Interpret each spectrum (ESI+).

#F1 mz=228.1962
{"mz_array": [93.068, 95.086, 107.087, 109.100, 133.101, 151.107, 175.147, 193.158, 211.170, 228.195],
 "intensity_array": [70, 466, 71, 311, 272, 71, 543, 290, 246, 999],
 "annotation": ["", "C7H11+", "", "C8H13+", "C10H13+ (C3H13NO2 lost)", "", "C13H19+ (2 H2O + NH3 lost)", "C13H21O+ (H2O + NH3 lost)", "C13H23O2+ (NH3 lost)", "precursor"]}
Interpretation: The ion is C13H26NO2+. Confidence 1.00. Elutes at 7.6 min.

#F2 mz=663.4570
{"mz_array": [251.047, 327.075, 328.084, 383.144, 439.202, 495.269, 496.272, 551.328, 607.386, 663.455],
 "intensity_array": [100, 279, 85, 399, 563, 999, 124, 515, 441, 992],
 "annotation": ["", "", "", "", "C26H32O4P+", "C30H40O4P+", "", "C34H48O4P+", "", "precursor"]}
Interpretation: Tentative: Tris(2,4-di-tert-butylphenyl)phosphate (C42H63O4P, [M+H]+), c1c(C(C)(C)C)ccc(OP(=O)(Oc2ccc(C(C)(C)C)cc2C(C)(C)C)Oc2ccc(C(C)(C)C)cc2C(C)(C)C)c1C(C)(C)C, or a close isomer. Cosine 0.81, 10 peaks. Elutes at 10.2 min.

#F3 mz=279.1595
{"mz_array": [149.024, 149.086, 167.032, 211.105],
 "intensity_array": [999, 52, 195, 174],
 "annotation": ["C8H5O3+", "", "", ""]}
Interpretation: Ion C16H23O4+, likely [M+H]+ of C16H22O4; structure open. Confidence 0.91. Elutes at 8.3 min.
Candidates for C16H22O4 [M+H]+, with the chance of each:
  Diisobutyl phthalate, CC(C)COC(=O)c1ccccc1C(=O)OCC(C)C: 0.30
  Octyl hydrogen phthalate, CCCCCCCCOC(=O)c1ccccc1C(=O)O: 0.07
  Dibutyl phthalate, CCCCOC(=O)c1ccccc1C(=O)OCCCC: 0.05
  other: 0.58

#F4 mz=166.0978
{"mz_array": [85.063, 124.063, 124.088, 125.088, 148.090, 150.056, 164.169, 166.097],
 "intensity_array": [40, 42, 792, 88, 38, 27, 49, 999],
 "annotation": ["", "", "C6H10N3+ (C2H2O lost)", "", "", "", "", "precursor"]}
Interpretation: Ion C8H12N3O+, likely [M+H]+ of C8H11N3O; structure open. Confidence 0.97. Elutes at 8.4 min.
Candidates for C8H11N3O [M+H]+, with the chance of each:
  N-(4,6-dimethylpyrimidin-2-yl)acetamide, CC(=O)Nc1nc(C)cc(C)n1: 0.05
  N-(2,5-dimethylpyrimidin-4-yl)acetamide, CC(=O)Nc1nc(C)ncc1C (in silico): 0.05
  other: 0.90

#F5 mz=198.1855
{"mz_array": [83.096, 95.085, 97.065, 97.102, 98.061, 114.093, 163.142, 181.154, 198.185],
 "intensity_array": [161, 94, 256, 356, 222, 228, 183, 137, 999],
 "annotation": ["", "C7H11+", "C6H9O+", "C7H13+", "C5H8NO+", "", "", "", "precursor"]}
Interpretation: Ion C12H24NO+, likely [M+H]+ of C12H23NO; structure open. Confidence 0.96. Elutes at 7.6 min.
Candidates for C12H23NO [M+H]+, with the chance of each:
  Azacyclotridecan-2-one, O=C1CCCCCCCCCCCN1: 0.35
  other: 0.65

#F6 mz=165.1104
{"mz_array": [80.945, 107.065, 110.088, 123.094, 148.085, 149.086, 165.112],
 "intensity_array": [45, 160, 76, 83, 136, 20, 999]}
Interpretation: No annotation. Elutes at 10.0 min.

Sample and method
Instrument: Maxis II qTOF
Sample metadata: method: Maxis II qTOF; run type: blank
Title: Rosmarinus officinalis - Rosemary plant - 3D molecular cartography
Keywords: Rosmary, 3d molecular cartography
